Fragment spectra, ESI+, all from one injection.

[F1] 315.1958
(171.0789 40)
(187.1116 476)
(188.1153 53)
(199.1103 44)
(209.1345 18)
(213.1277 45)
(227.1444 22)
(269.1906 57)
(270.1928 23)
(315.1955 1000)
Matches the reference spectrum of 1,4a-dimethyl-9-oxo-7-propan-2-yl-3,4,10,10a-tetrahydro-2H-phenanthrene-1-carboxylic acid. Formula C20H26O3, ion [M+H]+, structure CC(C)c1ccc2c(c1)C(=O)CC1C(C)(C(=O)O)CCCC21C. Retention 342 s.
Peaks:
  315.1955 = C20H27O3+ (precursor)
  269.1906 = C19H25O+ loss of CH2O2
  227.1444 = C16H19O+ loss of C4H8O2
  213.1277 = C15H17O+
  209.1345 = C16H17+
  199.1103 = C14H15O+
  187.1116 = C13H15O+
  171.0789 = C12H11O+

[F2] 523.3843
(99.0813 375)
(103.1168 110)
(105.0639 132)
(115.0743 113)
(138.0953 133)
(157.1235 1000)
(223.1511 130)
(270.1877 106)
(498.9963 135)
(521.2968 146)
Unknown. Retention 344 s.

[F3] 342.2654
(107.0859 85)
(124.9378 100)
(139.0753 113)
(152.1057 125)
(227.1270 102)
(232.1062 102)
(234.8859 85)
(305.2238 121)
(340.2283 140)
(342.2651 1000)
Not annotated. Retention 220 s.

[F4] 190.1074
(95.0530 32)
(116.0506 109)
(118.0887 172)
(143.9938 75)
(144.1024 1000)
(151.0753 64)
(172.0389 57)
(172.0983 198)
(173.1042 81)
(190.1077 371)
The ion is C8H16NO4+. Retention 125 s.
Peaks:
  190.1077 = C8H16NO4+ (precursor)
  172.0983 = C8H14NO3+ loss of H2O
  144.1024 = C7H14NO2+ loss of CH2O2

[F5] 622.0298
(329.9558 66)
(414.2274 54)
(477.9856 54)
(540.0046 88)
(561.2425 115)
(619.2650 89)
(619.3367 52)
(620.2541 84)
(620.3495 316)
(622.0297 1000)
No annotation. Retention 175 s.

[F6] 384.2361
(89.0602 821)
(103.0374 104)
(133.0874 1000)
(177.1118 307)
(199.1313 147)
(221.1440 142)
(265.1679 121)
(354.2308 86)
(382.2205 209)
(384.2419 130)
Likely formula C18H35NO6 ([M+Na]+, ion C18H35NNaO6+). Another ion of the same compound would help confirm this. Retention 192 s.
Peaks:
  177.1118 = C8H17O4+
  133.0874 = C6H13O3+
  103.0374 = C4H7O3+
  89.0602 = C4H9O2+

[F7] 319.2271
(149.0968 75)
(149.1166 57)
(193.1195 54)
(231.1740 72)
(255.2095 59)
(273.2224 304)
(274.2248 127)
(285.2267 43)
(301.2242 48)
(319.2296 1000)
The ion is C20H31O3+. Retention 317 s.
Structure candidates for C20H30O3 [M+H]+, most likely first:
  Isosteviol, CC12CCC3C(CCC4C(C)(C(=O)O)CCCC34C)(CC1=O)C2 (17%)
  CC1(C(=O)O)CCCC2(C)C1CCC13CC4C(CC21)C4(C)C3O (3%)
  something else (80%)
Peaks:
  319.2296 = C20H31O3+ (precursor)
  273.2224 = C19H29O+ loss of CH2O2
  255.2095 = C19H27+ loss of CH2O2 + H2O
  231.1740 = C16H23O+ loss of C4H8O2
  149.1166 = C7H17O3+
  149.0968 = C10H13O+

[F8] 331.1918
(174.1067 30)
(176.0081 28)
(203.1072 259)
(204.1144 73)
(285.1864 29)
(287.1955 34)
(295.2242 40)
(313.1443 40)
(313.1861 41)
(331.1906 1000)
The ion is C20H27O4+. Retention 262 s.
Peaks:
  331.1906 = C20H27O4+ (precursor)
  285.1864 = C19H25O2+ loss of CH2O2
  203.1072 = C13H15O2+

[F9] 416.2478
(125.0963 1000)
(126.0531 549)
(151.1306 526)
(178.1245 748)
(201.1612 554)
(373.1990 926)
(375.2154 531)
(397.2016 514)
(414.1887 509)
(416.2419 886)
Unknown. Retention 257 s.

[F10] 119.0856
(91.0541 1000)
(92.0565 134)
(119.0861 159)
The ion is C9H11+. Retention 102 s.
Peaks:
  119.0861 = C9H11+ (precursor)
  91.0541 = C7H7+ loss of C2H4

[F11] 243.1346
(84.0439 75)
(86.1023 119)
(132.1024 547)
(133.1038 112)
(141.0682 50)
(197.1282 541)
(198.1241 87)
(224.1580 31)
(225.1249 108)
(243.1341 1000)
The ion is C11H19N2O4+. Retention 145 s.
Peaks:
  243.1341 = C11H19N2O4+ (precursor)
  225.1249 = C11H17N2O3+ loss of H2O
  197.1282 = C10H17N2O2+ loss of CH2O2
  132.1024 = C6H14NO2+
  84.0439 = C4H6NO+

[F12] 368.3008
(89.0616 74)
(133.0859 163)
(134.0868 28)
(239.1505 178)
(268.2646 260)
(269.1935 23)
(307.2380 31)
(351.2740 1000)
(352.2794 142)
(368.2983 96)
The ion is C18H42NO6+. Retention 312 s.
Peaks:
  368.2983 = C18H42NO6+ (precursor)
  351.2740 = C18H39O6+ loss of NH3
  268.2646 = C17H34NO+
  239.1505 = C10H23O6+
  133.0859 = C6H13O3+
  89.0616 = C4H9O2+

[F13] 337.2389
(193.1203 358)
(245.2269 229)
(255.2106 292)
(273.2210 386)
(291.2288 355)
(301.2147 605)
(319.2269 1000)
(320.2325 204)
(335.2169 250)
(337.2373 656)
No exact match. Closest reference: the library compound, C=CC1(C)CC(O)C2(CCC3C(C)(C(=O)O)CCCC3(C)C2=O)C1 ([M+H]+ 335.2217), shifted by +2.0157 (+H2). 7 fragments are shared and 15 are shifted. Ion C20H33O4+, neutral C20H32O4. Treat the relationship as a lead only. Retention 324 s.
Peaks:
  337.2373 = C20H33O4+ (precursor)
  319.2269 = C20H31O3+ loss of H2O
  301.2147 = C20H29O2+ loss of 2 H2O
  291.2288 = C19H31O2+ loss of CH2O2
  273.2210 = C19H29O+ loss of CH2O2 + H2O
  255.2106 = C19H27+ loss of CH6O4
  245.2269 = C18H29+ loss of C2H4O4
  193.1203 = C12H17O2+

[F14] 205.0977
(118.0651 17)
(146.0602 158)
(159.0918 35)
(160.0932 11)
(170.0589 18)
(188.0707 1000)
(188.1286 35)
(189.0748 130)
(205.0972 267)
The ion is C11H13N2O2+. Retention 71 s.
Peaks:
  205.0972 = C11H13N2O2+ (precursor)
  188.0707 = C11H10NO2+ loss of NH3
  146.0602 = C9H8NO+ loss of C2H5NO

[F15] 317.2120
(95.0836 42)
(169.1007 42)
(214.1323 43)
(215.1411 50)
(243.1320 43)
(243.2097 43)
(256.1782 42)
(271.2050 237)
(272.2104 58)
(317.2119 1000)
The ion is C20H29O3+. Retention 311 s.
Peaks:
  317.2119 = C20H29O3+ (precursor)
  271.2050 = C19H27O+ loss of CH2O2
  243.2097 = C18H27+ loss of C2H2O3
  215.1411 = C15H19O+
  169.1007 = C13H13+

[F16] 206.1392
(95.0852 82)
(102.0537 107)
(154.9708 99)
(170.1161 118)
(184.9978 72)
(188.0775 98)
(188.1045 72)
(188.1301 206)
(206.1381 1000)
Likely formula C9H19NO4 ([M+H]+, ion C9H20NO4+). Retention 166 s.
Structure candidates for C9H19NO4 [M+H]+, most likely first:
  Dexpanthenol, CC(C)(CO)C(O)C(=O)NCCCO (30%)
  CC(NCCCCCC(=O)O)C(O)O (19%)
  CCCC(O)C1NC(CO)C(O)C1O (10%)
  6-(2,3-dihydroxypropylamino)hexanoic acid, O=C(O)CCCCCNCC(O)CO (3%)
  something else (38%)
Peaks:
  206.1381 = C9H20NO4+ (precursor)
  188.1301 = C9H18NO3+ loss of H2O
  170.1161 = C9H16NO2+ loss of 2 H2O
  102.0537 = C4H8NO2+
  95.0852 = C7H11+

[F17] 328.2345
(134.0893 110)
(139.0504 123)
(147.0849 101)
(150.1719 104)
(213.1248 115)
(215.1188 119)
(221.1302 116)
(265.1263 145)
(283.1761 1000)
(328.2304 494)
No annotation. Retention 115 s.

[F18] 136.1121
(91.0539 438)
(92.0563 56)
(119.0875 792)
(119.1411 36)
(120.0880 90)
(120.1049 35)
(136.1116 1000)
The ion is C9H14N+. Retention 98 s.
Peaks:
  136.1116 = C9H14N+ (precursor)
  119.0875 = C9H11+ loss of NH3
  91.0539 = C7H7+ loss of C2H7N

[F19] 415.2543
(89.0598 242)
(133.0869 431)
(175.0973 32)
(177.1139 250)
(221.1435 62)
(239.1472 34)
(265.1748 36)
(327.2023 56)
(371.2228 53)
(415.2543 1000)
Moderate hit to Nonaethylene glycol, OCCOCCOCCOCCOCCOCCOCCOCCOCCO; C18H38O10 as [M+H]+. The formula is firmer than the structure. Retention 154 s.
Peaks:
  415.2543 = C18H39O10+ (precursor)
  327.2023 = C14H31O8+ loss of C4H8O2
  239.1472 = C10H23O6+
  177.1139 = C8H17O4+
  175.0973 = C8H15O4+
  133.0869 = C6H13O3+
  89.0598 = C4H9O2+

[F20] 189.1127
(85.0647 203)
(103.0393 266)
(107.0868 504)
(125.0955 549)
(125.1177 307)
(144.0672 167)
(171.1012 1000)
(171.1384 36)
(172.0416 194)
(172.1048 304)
The ion is C9H17O4+. Retention 190 s.
Peaks:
  171.1012 = C9H15O3+ loss of H2O
  125.0955 = C8H13O+ loss of CH2O2 + H2O
  107.0868 = C8H11+ loss of CH6O4
  103.0393 = C4H7O3+ loss of C5H10O
  85.0647 = C5H9O+

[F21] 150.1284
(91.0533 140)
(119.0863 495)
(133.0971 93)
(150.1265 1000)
The ion is C10H16N+. Retention 153 s.
Peaks:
  150.1265 = C10H16N+ (precursor)
  119.0863 = C9H11+ loss of CH5N
  91.0533 = C7H7+ loss of C3H9N

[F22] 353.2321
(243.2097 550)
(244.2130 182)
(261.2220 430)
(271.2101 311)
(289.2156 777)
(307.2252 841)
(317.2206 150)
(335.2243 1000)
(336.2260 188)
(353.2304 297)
The ion is C20H33O5+. Retention 271 s.
Peaks:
  353.2304 = C20H33O5+ (precursor)
  335.2243 = C20H31O4+ loss of H2O
  307.2252 = C19H31O3+ loss of CH2O2
  289.2156 = C19H29O2+ loss of CH2O2 + H2O
  261.2220 = C18H29O+ loss of C2H4O4
  243.2097 = C18H27+

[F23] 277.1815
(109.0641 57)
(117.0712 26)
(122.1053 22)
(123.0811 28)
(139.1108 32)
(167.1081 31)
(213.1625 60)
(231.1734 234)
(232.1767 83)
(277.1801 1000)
Likely formula C17H24O3 ([M+H]+, ion C17H25O3+). Retention 257 s.
Structure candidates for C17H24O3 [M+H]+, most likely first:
  13-Keto-8(14)-Podocarpen-18-oic acid, CC1(C(=O)O)CCCC2(C)C3CCC(=O)C=C3CCC12 (52%)
  CC(C)=C1CC(C)(C(=O)O)C23CCCC12CC(=O)CC3 (7%)
  CC1(C(=O)O)CCC2C(CCC3=CC(=O)CCC32C)C1 (3%)
  something else (38%)
Peaks:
  277.1801 = C17H25O3+ (precursor)
  231.1734 = C16H23O+ loss of CH2O2
  213.1625 = C16H21+ loss of CH2O2 + H2O
  167.1081 = C10H15O2+
  139.1108 = C9H15O+
  123.0811 = C8H11O+
  117.0712 = C9H9+
  109.0641 = C7H9O+

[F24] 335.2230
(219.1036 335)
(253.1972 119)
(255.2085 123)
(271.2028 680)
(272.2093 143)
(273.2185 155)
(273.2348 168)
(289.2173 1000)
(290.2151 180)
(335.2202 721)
Likely formula C20H30O4 ([M+H]+, ion C20H31O4+). Retention 282 s.
Peaks:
  335.2202 = C20H31O4+ (precursor)
  289.2173 = C19H29O2+ loss of CH2O2
  273.2185 = C19H29O+ loss of CH2O3
  271.2028 = C19H27O+ loss of CH2O2 + H2O
  255.2085 = C19H27+ loss of CH4O4
  253.1972 = C19H25+ loss of CH6O4
  219.1036 = C13H15O3+

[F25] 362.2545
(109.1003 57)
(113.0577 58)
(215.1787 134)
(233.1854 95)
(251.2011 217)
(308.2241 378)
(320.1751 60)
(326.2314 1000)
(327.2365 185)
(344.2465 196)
Likely formula C18H35NO6 ([M+H]+, ion C18H36NO6+). Class: Carboxylic acids and derivatives. Retention 191 s.
Structure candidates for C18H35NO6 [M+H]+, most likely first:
  O=C(O)CNC(=O)CCCCCCCC(O)C(O)CCCCCCO (in silico) (17%)
  something else (83%)
Peaks:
  344.2465 = C18H34NO5+ loss of H2O
  326.2314 = C18H32NO4+ loss of 2 H2O
  308.2241 = C18H30NO3+ loss of 3 H2O
  251.2011 = C16H27O2+
  215.1787 = C16H23+
  109.1003 = C8H13+

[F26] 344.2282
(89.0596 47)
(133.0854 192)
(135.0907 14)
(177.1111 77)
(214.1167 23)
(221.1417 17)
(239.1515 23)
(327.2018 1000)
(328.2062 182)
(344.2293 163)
Best structure, with high confidence: heptaethylene glycol, OCCOCCOCCOCCOCCOCCOCCO (C14H30O8, [M+NH4]+). Class: Organooxygen compounds. Retention 137 s.
Structure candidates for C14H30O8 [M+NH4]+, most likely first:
  heptaethylene glycol, OCCOCCOCCOCCOCCOCCOCCO (97%)
  something else (3%)
Peaks:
  344.2293 = C14H34NO8+ (precursor)
  327.2018 = C14H31O8+ loss of NH3
  177.1111 = C8H17O4+ from *CCOCCOCCOCCO
  133.0854 = C6H13O3+ from *CCOCCOCCO
  89.0596 = C4H9O2+ from *CCOCCO

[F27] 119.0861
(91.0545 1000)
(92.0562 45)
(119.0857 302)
The ion is C9H11+. Possibly formed in the source. Retention 116 s.
Peaks:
  119.0857 = C9H11+ (precursor)
  91.0545 = C7H7+ loss of C2H4

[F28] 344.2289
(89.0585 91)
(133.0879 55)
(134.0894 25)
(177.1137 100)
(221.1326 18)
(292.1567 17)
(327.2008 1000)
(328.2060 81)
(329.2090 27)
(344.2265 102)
Best structure, with high confidence: heptaethylene glycol, OCCOCCOCCOCCOCCOCCOCCO (C14H30O8, [M+NH4]+). Retention 133 s.
Structure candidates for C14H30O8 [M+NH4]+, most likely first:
  heptaethylene glycol, OCCOCCOCCOCCOCCOCCOCCO (95%)
  something else (5%)
Peaks:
  344.2265 = C14H34NO8+ (precursor)
  327.2008 = C14H31O8+ loss of NH3
  177.1137 = C8H17O4+ from *CCOCCOCCOCCO
  89.0585 = C4H9O2+ from *CCOCCO

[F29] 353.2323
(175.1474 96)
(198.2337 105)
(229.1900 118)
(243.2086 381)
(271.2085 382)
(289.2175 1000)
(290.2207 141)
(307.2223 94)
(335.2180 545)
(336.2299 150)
The ion is C20H33O5+. Retention 272 s.
Peaks:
  335.2180 = C20H31O4+ loss of H2O
  289.2175 = C19H29O2+ loss of CH2O2 + H2O
  271.2085 = C19H27O+ loss of CH6O4
  243.2086 = C18H27+
  175.1474 = C13H19+

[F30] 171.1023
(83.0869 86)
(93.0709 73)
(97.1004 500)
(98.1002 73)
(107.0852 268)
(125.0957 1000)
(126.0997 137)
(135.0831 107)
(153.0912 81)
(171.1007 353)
The ion is C9H15O3+. Possibly formed in the source. Retention 187 s.
Peaks:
  171.1007 = C9H15O3+ (precursor)
  153.0912 = C9H13O2+ loss of H2O
  125.0957 = C8H13O+ loss of CH2O2
  107.0852 = C8H11+ loss of CH2O2 + H2O
  97.1004 = C7H13+ loss of C2H2O3
  93.0709 = C7H9+ loss of C2H6O3
  83.0869 = C6H11+ loss of C3H4O3

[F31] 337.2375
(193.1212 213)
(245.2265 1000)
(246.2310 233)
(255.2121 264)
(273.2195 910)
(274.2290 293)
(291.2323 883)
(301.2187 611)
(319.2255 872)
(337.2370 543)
Likely formula C20H32O4 ([M+H]+, ion C20H33O4+). Retention 289 s.
Peaks:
  337.2370 = C20H33O4+ (precursor)
  319.2255 = C20H31O3+ loss of H2O
  301.2187 = C20H29O2+ loss of 2 H2O
  291.2323 = C19H31O2+ loss of CH2O2
  273.2195 = C19H29O+ loss of CH2O2 + H2O
  255.2121 = C19H27+ loss of CH6O4
  245.2265 = C18H29+ loss of C2H4O4
  193.1212 = C12H17O2+

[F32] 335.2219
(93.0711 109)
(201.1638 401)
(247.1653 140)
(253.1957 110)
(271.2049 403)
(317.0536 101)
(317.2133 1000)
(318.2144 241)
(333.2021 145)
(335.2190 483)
The ion is C20H31O4+. Retention 304 s.
Peaks:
  335.2190 = C20H31O4+ (precursor)
  317.2133 = C20H29O3+ loss of H2O
  271.2049 = C19H27O+ loss of CH2O2 + H2O
  253.1957 = C19H25+ loss of CH6O4
  201.1638 = C15H21+
  93.0711 = C7H9+

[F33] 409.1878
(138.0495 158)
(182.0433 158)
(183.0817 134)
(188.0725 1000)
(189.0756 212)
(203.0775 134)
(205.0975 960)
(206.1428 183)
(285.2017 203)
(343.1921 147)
The ion is C22H25N4O4+. Retention 75 s.
Peaks:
  205.0975 = C11H13N2O2+
  203.0775 = C6H11N4O4+
  188.0725 = C11H10NO2+
  183.0817 = C13H11O+

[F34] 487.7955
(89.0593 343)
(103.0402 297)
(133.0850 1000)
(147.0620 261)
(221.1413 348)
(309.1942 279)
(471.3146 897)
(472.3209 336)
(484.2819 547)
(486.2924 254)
Unknown. Retention 206 s.

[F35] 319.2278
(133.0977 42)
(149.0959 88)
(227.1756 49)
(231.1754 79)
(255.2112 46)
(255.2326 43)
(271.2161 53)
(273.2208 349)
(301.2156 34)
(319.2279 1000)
The ion is C20H31O3+. Retention 316 s.
Structure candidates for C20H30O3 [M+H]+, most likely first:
  Isosteviol, CC12CCC3C(CCC4C(C)(C(=O)O)CCCC34C)(CC1=O)C2 (20%)
  CC(C)C1=C(O)CC2=C(CCC3C(C)(C)CCCC23C(=O)O)C1 (4%)
  something else (76%)
Peaks:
  319.2279 = C20H31O3+ (precursor)
  301.2156 = C20H29O2+ loss of H2O
  273.2208 = C19H29O+ loss of CH2O2
  255.2112 = C19H27+ loss of CH2O2 + H2O
  231.1754 = C16H23O+ loss of C4H8O2
  149.0959 = C10H13O+

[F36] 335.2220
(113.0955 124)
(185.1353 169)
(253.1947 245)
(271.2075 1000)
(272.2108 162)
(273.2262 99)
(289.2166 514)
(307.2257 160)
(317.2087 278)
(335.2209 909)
Likely formula C20H30O4 ([M+H]+, ion C20H31O4+). Retention 293 s.
Structure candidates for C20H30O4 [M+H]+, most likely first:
  CC(C)C12CCC3(CCC4C(C)(C(=O)O)CCCC4(C)C3=O)C1O2 (6%)
  CC(C)C(=O)CCC1C(C=O)=CCC2C(C)(C(=O)O)CCCC12C (4%)
  something else (90%)
Peaks:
  335.2209 = C20H31O4+ (precursor)
  317.2087 = C20H29O3+ loss of H2O
  307.2257 = C19H31O3+ loss of CO
  289.2166 = C19H29O2+ loss of CH2O2
  271.2075 = C19H27O+ loss of CH2O2 + H2O
  253.1947 = C19H25+ loss of CH6O4
  113.0955 = C7H13O+

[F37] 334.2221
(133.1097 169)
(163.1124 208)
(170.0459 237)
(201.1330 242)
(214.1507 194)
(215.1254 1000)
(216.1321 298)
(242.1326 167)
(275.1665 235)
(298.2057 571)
Unknown. Retention 159 s.

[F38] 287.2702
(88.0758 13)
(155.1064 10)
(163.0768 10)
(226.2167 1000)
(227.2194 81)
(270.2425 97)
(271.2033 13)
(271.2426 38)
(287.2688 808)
Likely formula C16H34N2O2 ([M+H]+, ion C16H35N2O2+). Retention 272 s.
Structure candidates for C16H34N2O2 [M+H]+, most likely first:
  N-[2-(2-hydroxyethylamino)ethyl]dodecanamide, CCCCCCCCCCCC(=O)NCCNCCO (47%)
  N-(2-aminoethyl)-N-(2-hydroxyethyl)dodecanamide, CCCCCCCCCCCC(=O)N(CCN)CCO (5%)
  something else (48%)
Peaks:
  287.2688 = C16H35N2O2+ (precursor)
  270.2425 = C16H32NO2+ loss of NH3
  226.2167 = C14H28NO+ loss of C2H7NO

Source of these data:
Organism or sample type: Homo sapiens
Acquired on: maXis
Preparation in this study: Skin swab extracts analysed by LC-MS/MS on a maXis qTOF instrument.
Sample metadata: material: skin swab extract
Project: skin swabs
Repository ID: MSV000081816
